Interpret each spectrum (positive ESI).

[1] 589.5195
Major [50-100%] | 589.5178 [precursor]
Moderate [15-50%] | 95.0856 [C7H11+],81.0701 [C6H9+]
Minor [0-15%] | 109.1010 [C8H13+],123.1167 [C9H15+],137.1325 [C10H17+],121.1013 [C9H13+],83.0858 [C6H11+],135.1172 [C10H15+],97.1016 [C7H13+],107.0855 [C8H11+],67.0549 [C5H7+],93.0697 [C7H9+],149.1330 [C11H17+],151.1483 [C11H19+],557.4922 [C37H65O3+ (CH4O lost)],321.2781 [C21H37O2+],145.1008 [C11H13+],133.1010 [C10H13+],131.0845,105.0699 [C8H9+],119.0852 [C9H11+],191.1023,111.1171 [C8H15+],307.2646,335.2934 [C22H39O2+],69.0699 [C5H9+],173.1327 [C13H17+],207.2114 [C15H27+],175.1478 [C13H19+],86.0602,163.1481 [C12H19+],221.2260 [C16H29+],147.1168 [C11H15+],187.1484 [C14H19+],405.3766
What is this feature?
The ion is C38H69O4+. Class: Fatty Acyls. Another ion of the same compound would help confirm this. tR 15.4 min.

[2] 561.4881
Major [50-100%] | 561.4868 [precursor]
Moderate [15-50%] | 95.0855 [C7H11+]
Minor [0-15%] | 81.0699 [C6H9+],109.1011 [C8H13+],123.1167 [C9H15+],121.1010 [C9H13+],135.1166 [C10H15+],529.4604 [C35H61O3+ (CH4O lost)],83.0856 [C6H11+],107.0855 [C8H11+],93.0700 [C7H9+],137.1322 [C10H17+],97.1012 [C7H13+],67.0544 [C5H7+],149.1324 [C11H17+],119.0855 [C9H11+],133.1011 [C10H13+],151.1479 [C11H19+],182.0493,173.1323 [C13H17+],307.2627 [C20H35O2+],147.1166 [C11H15+],159.1165 [C12H15+],145.1009 [C11H13+],131.0856 [C10H11+],105.0698 [C8H9+],163.1479 [C12H19+],79.0545 [C6H7+],69.0702 [C5H9+],161.1323 [C12H17+],293.2473 [C19H33O2+],530.4649,175.1476 [C13H19+],187.1480 [C14H19+],97.0650 [C6H9O+],111.0802 [C7H11O+]
What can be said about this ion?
The ion is C36H65O4+. tR 14.6 min.

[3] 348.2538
Major [50-100%] | 348.2530 [precursor]
Moderate [15-50%] | 121.1020 [C9H13+],93.0703 [C7H9+]
Minor [0-15%] | 182.1183 [C10H16NO2+],84.0812 [C5H10N+],136.1125 [C9H14N+],81.0700 [C6H9+],95.0856 [C7H11+],111.0804 [C7H11O+],119.0855 [C9H11+],109.1008 [C8H13+],105.0699 [C8H9+],130.0861 [C6H12NO2+],250.1799 [C15H24NO2+ (C6H10O lost)],161.1332 [C12H17+],138.1280 [C9H16N+],110.0982,97.0648 [C6H9O+],164.1077 [C10H14NO+],86.0970 [C5H12N+],124.1121 [C8H14N+],94.0644 [C6H8N+],156.1017 [C8H14NO2+],107.0868,79.0542 [C6H7+]
Best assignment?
The ion is C21H34NO3+. tR 14.1 min.

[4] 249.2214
Major [50-100%] | 249.2210 [precursor],231.2105 [C17H27+ (H2O lost)]
Moderate [15-50%] | 95.0855 [C7H11+],81.0702 [C6H9+],91.0543 [C7H7+],93.0699 [C7H9+],109.1013 [C8H13+]
Minor [0-15%] | 105.0701 [C8H9+],133.1013 [C10H13+],121.1011 [C9H13+],79.0545 [C6H7+],119.0854 [C9H11+],147.1171 [C11H15+],107.0854 [C8H11+],135.1164 [C10H15+],232.2146,149.1322 [C11H17+],161.1325 [C12H17+ (C5H12O lost)],67.0543 [C5H7+],123.1173 [C9H15+],165.1636 [C12H21+ (C5H8O lost)],151.1486 [C11H19+ (C6H10O lost)],97.0656 [C6H9O+],205.1949 [C15H25+ (C2H4O lost)],83.0854 [C6H11+],175.1476 [C13H19+ (C4H10O lost)],137.0965 [C9H13O+],163.1480 [C12H19+ (C5H10O lost)],111.0806 [C7H11O+],127.1125 [C8H15O+],137.1328 [C10H17+],83.0491 [C5H7O+],109.0645 [C7H9O+],69.0705 [C5H9+],99.0812 [C6H11O+],123.0809 [C8H11O+]
Which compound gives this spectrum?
The ion is C17H29O+. tR 14.6 min.

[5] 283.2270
Major [50-100%] | 251.2003 [C16H27O2+ (CH4O lost)],125.0962 [C8H13O+]
Moderate [15-50%] | 81.0701 [C6H9+],95.0858 [C7H11+],93.0701 [C7H9+],252.2042,233.1901 [C16H25O+ (CH6O2 lost)],79.0544 [C6H7+],107.0858 [C8H11+]
Minor [0-15%] | 205.1950 [C15H25+ (C2H6O3 lost)],121.1012 [C9H13+],109.1015 [C8H13+],135.1171 [C10H15+],97.1014 [C7H13+],83.0494 [C5H7O+],223.2057 [C15H27O+ (C2H4O2 lost)],83.0858 [C6H11+],215.1797 [C16H23+ (CH8O3 lost)],123.1168 [C9H15+],153.1280 [C10H17O+],91.0544 [C7H7+],97.0653 [C6H9O+],67.0545 [C5H7+],283.2260 [precursor],126.1002,153.0910 [C9H13O2+],149.1323 [C11H17+],155.1072,111.0808,181.1223,69.0706,167.1072,135.0809,137.1321,149.0959,131.0860
Identity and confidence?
The ion is C17H31O3+. Class: Fatty Acyls. tR 14.3 min.

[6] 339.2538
Major [50-100%] | 321.2425 [C20H33O3+ (H2O lost)],289.2160 [C19H29O2+ (CH6O2 lost)],165.1273 [C11H17O+]
Moderate [15-50%] | 307.2272 [C19H31O3+ (CH4O lost)],109.0648 [C7H9O+],81.0704 [C6H9+],261.2212 [C18H29O+ (C2H6O3 lost)],95.0852 [C7H11+],322.2475,181.1590 [C12H21O+],107.0852 [C8H11+],99.0803 [C6H11O+],93.0706 [C7H9+]
Minor [0-15%] | 105.0693 [C8H9+],290.2194,139.1115 [C9H15O+],119.0860 [C9H11+],109.1013 [C8H13+],279.2318 [C18H31O2+ (C2H4O2 lost)],121.0650 [C8H9O+],123.0807 [C8H11O+],135.0808 [C9H11O+],79.0544 [C6H7+],71.0865 [C5H11+],177.1269 [C12H17O+],121.1013 [C9H13+],337.2359,69.0702 [C5H9+],131.0861 [C10H11+],133.1021 [C10H13+],95.0495 [C6H7O+],97.0650 [C6H9O+],91.0543 [C7H7+],86.0958,163.1116 [C11H15O+],308.2310
Annotation?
The ion is C20H35O4+. tR 14.3 min.

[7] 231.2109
Major [50-100%] | 231.2107 [precursor]
Moderate [15-50%] | 91.0544 [C7H7+],105.0698 [C8H9+],133.1012 [C10H13+ (C7H14 lost)],119.0857 [C9H11+],93.0698 [C7H9+]
Minor [0-15%] | 147.1173 [C11H15+ (C6H12 lost)],79.0547 [C6H7+],95.0859 [C7H11+],81.0700 [C6H9+],161.1321 [C12H17+ (C5H10 lost)],121.1008 [C9H13+],107.0862 [C8H11+],149.1323 [C11H17+ (C6H10 lost)],175.1485 [C13H19+ (C4H8 lost)],109.1013 [C8H13+],135.1167 [C10H15+ (C7H12 lost)],67.0542 [C5H7+],131.0850 [C10H11+],189.1639 [C14H21+ (C3H6 lost)],92.0566,123.1154
Best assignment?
The ion is C17H27+. May be an in-source fragment of scan 4. tR 14.6 min.

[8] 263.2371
Major [50-100%] | 263.2369 [precursor],245.2258 [C18H29+ (H2O lost)]
Moderate [15-50%] | 95.0855 [C7H11+],81.0702 [C6H9+],109.1018 [C8H13+],107.0857 [C8H11+],91.0541 [C7H7+],93.0703 [C7H9+],121.1006 [C9H13+]
Minor [0-15%] | 133.1015 [C10H13+],119.0849 [C9H11+],161.1335,79.0543 [C6H7+],123.1170 [C9H15+],97.0650 [C6H9O+],105.0701 [C8H9+],135.1164 [C10H15+],147.1167 [C11H15+],175.1478 [C13H19+ (C5H12O lost)],149.1330 [C11H17+],246.2290,137.0961 [C9H13O+],139.1111 [C9H15O+],137.1328 [C10H17+],163.1480 [C12H19+],97.1010 [C7H13+]
Annotation?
The ion is C18H31O+. Class: Fatty Acyls. May be an in-source fragment. tR 15.4 min.

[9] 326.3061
Major [50-100%] | 326.3049 [precursor]
Minor [0-15%] | 95.0854 [C7H11+],309.2781 [C20H37O2+ (NH3 lost)],81.0703 [C6H9+],308.2941 [C20H38NO+ (H2O lost)],186.2218 [C12H28N+],97.1012 [C7H13+],83.0860 [C6H11+]
Identity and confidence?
Lipid NAE 18:1 (C20H39NO2, [M+H]+); chains and positions are not fixed. tR 15.0 min.

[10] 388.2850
Major [50-100%] | 120.0805 [C8H10N+],166.0858 [C9H12NO2+]
Minor [0-15%] | 307.2236,95.0857 [C7H11+],388.2834 [precursor],313.2521 [C22H33O+ (C2H5NO2 lost)],81.0704 [C6H9+],109.1011 [C8H13+],121.0838,135.1168 [C10H15+],121.1007 [C9H13+],93.0702 [C7H9+],123.1159 [C9H15+],149.1324 [C11H17+],167.0897,137.1321 [C10H17+],107.0845,83.0853 [C6H11+],119.0861,111.1157
Identity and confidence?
Ion C24H38NO3+, likely [M+H]+ of C24H37NO3; structure open. Class: Carboxylic acids and derivatives. tR 15.0 min.

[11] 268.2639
Major [50-100%] | 268.2634 [precursor]
Moderate [15-50%] | 97.1012 [C7H13+],95.0856 [C7H11+],83.0858 [C6H11+],81.0701 [C6H9+],233.2255 [C17H29+ (H2O + NH3 lost)],251.2368 [C17H31O+ (NH3 lost)],97.0651 [C6H9O+]
Minor [0-15%] | 109.1012 [C8H13+],69.0701 [C5H9+],100.0760 [C5H10NO+],93.0704 [C7H9+],121.1012 [C9H13+],114.0913 [C6H12NO+],235.2048,149.1333,107.0856 [C8H11+],135.1178 [C10H15+],111.1169 [C8H15+],217.1941,128.1067 [C7H14NO+],123.1173 [C9H15+],111.0803 [C7H11O+],79.0549 [C6H7+],91.0544 [C7H7+],86.0609 [C4H8NO+],156.1385 [C9H18NO+],137.1324 [C10H17+],125.0964 [C8H13O+],151.1476 [C11H19+],177.1636,67.0547 [C5H7+],125.1321 [C9H17+],139.1110 [C9H15O+],142.1234 [C8H16NO+],198.1867
Which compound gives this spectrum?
The ion is C17H34NO+. Class: Fatty Acyls. tR 15.0 min.

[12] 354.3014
Major [50-100%] | 132.1019 [C6H14NO2+],86.0966 [C5H12N+]
Moderate [15-50%] | 354.3002 [precursor],118.0863 [C5H12NO2+],72.0811 [C4H10N+]
Minor [0-15%] | 81.0695 [C6H9+],121.1007 [C9H13+],93.0704 [C7H9+],308.2937 [C20H38NO+ (CH2O2 lost)],83.0857 [C6H11+],352.2514,116.0717,70.0660 [C4H8N+],87.1004,107.0857 [C8H11+],133.1042,95.0855 [C7H11+]
Best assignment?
Ion C21H40NO3+, likely [M+H]+ of C21H39NO3; structure open. Class: Carboxylic acids and derivatives. tR 15.0 min.

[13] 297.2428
Major [50-100%] | 265.2165 [C17H29O2+ (CH4O lost)],95.0860 [C7H11+],249.2213 [C17H29O+ (CH4O2 lost)],81.0696 [C6H9+],109.1016 [C8H13+]
Moderate [15-50%] | 231.2100 [C17H27+ (CH6O3 lost)],283.2634,155.1062 [C9H15O2+],135.1176 [C10H15+],83.0862 [C6H11+],93.0699 [C7H9+],139.1113 [C9H15O+],282.2791,79.0549 [C6H7+],107.0859 [C8H11+],281.2466,123.1175 [C9H15+],105.0698 [C8H9+],121.1009 [C9H13+],91.0543 [C7H7+],149.1322 [C11H17+],85.1012 [C6H13+]
What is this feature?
The ion is C18H33O3+. tR 14.7 min.

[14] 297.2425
Major [50-100%] | 265.2161 [C17H29O2+ (CH4O lost)]
Moderate [15-50%] | 95.0857 [C7H11+],139.1120 [C9H15O+],81.0703 [C6H9+],93.0699 [C7H9+],263.2375,245.2260,219.2110 [C16H27+ (C2H6O3 lost)],266.2190,109.1011 [C8H13+],121.1009 [C9H13+],97.1017 [C7H13+],107.0858 [C8H11+],135.1164 [C10H15+],247.2051 [C17H27O+ (CH6O2 lost)]
Minor [0-15%] | 83.0855 [C6H11+],79.0546 [C6H7+],69.0706 [C5H9+],133.1004 [C10H13+],97.0651 [C6H9O+],123.1170 [C9H15+],67.0550 [C5H7+],149.1322 [C11H17+],91.0538 [C7H7+],111.1170 [C8H15+],119.0853 [C9H11+],229.1953 [C17H25+ (CH8O3 lost)],147.1164 [C11H15+],83.0492 [C5H7O+],264.2404,137.1319 [C10H17+],161.1326 [C12H17+],237.2209 [C16H29O+ (C2H4O2 lost)],137.0957 [C9H13O+],105.0702 [C8H9+],179.1788 [C13H23+]
What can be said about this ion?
The ion is C18H33O3+. tR 15.3 min.

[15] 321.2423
Major [50-100%] | 321.2416 [precursor]
Moderate [15-50%] | 109.0647 [C7H9O+]
Minor [0-15%] | 165.1270 [C11H17O+],81.0700 [C6H9+],289.2158 [C19H29O2+ (CH4O lost)],95.0858 [C7H11+],93.0701 [C7H9+],265.1793,95.0493 [C6H7O+],119.0853 [C9H11+],105.0699 [C8H9+],107.0858 [C8H11+],121.0649 [C8H9O+],123.0802 [C8H11O+],97.0655 [C6H9O+],110.0685,121.1012 [C9H13+],91.0540 [C7H7+],79.0550 [C6H7+],131.0854 [C10H11+],163.1113 [C11H15O+],135.0802 [C9H11O+],145.1026,109.1012 [C8H13+],137.0960 [C9H13O+],133.1013 [C10H13+],173.1322 [C13H17+],149.0954 [C10H13O+],147.1165 [C11H15+],97.1016 [C7H13+],67.0548 [C5H7+],69.0707 [C5H9+],290.2182,83.0485 [C5H7O+],83.0862 [C6H11+],191.1434 [C13H19O+]
Annotation?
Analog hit: FA 18:3 methyl ester | [M+H]+ | delta +27.9949 | +CO. So [M+H]+ of C20H32O3. Treat the relationship as a lead only. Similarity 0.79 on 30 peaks. tR 14.6 min.

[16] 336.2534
Major [50-100%] | 220.1693 [C14H22NO+],336.2528 [precursor]
Moderate [15-50%] | 94.0652 [C6H8N+]
Minor [0-15%] | 221.1729,252.1958 [C15H26NO2+ (C5H8O lost)],85.0649 [C5H9O+],304.2267 [C19H30NO2+ (CH4O lost)],178.1224 [C11H16NO+],136.0755
Best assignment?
Ion C20H34NO3+, likely [M+H]+ of C20H33NO3; structure open. tR 14.6 min.

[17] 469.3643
Major [50-100%] | 86.0967 [C5H12N+]
Moderate [15-50%] | 350.3046 [C22H40NO2+],322.3102 [C21H40NO+]
Minor [0-15%] | 120.0654 [C4H10NO3+],351.3069,451.3507,338.2702 [C20H36NO3+],74.0600 [C3H8NO+],323.3130,132.1013,87.0999
What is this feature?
Ion C26H49N2O5+, likely [M+H]+ of C26H48N2O5; structure open. Class: Carboxylic acids and derivatives. tR 14.4 min.
Candidates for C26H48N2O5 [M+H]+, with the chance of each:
- CCCCCCC=CCCCCCCCC(=O)NC(C(=O)NC(C(=O)O)C(C)O)C(C)CC (in silico): 0.10
- CCCCCCC=CCCCCCCCC(=O)NC(CC(C)C)C(=O)NC(C(=O)O)C(C)O (in silico): 0.03
- something else: 0.87

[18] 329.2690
Major [50-100%] | 97.1014 [C7H13+],129.1276 [C8H17O+],265.2161 [C17H29O2+ (C2H8O2 lost)]
Moderate [15-50%] | 125.0965 [C8H13O+],185.1170 [C10H17O3+],203.1281 [C10H19O4+],297.2419 [C18H33O3+ (CH4O lost)],107.0857 [C8H11+],83.0856 [C6H11+],81.0706 [C6H9+]
Minor [0-15%] | 95.0862 [C7H11+],79.0549 [C6H7+],266.2195,93.0700 [C7H9+],109.1013 [C8H13+],153.0912 [C9H13O2+],69.0705 [C5H9+],247.2057 [C17H27O+ (C2H10O3 lost)],121.1011 [C9H13+],91.0549 [C7H7+],135.0790,135.1168 [C10H15+],123.1169 [C9H15+],67.0548 [C5H7+],72.0811
Which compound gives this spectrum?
Ion C19H37O4+, likely [M+H]+ of C19H36O4; structure open. Class: Fatty Acyls. tR 14.8 min.
Candidates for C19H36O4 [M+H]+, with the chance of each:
- CCCCCCC(CC(=O)CCCCCCCC(=O)OC)OC (in silico): 0.15
- something else: 0.85

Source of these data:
Organism: Pseudoalteromonas
MS platform: impact II
Extract: fresh (wet) material
Material: bacterial culture from coral isolate
Tags: microbeMAAST, Burkholderia, Virbrio
MassIVE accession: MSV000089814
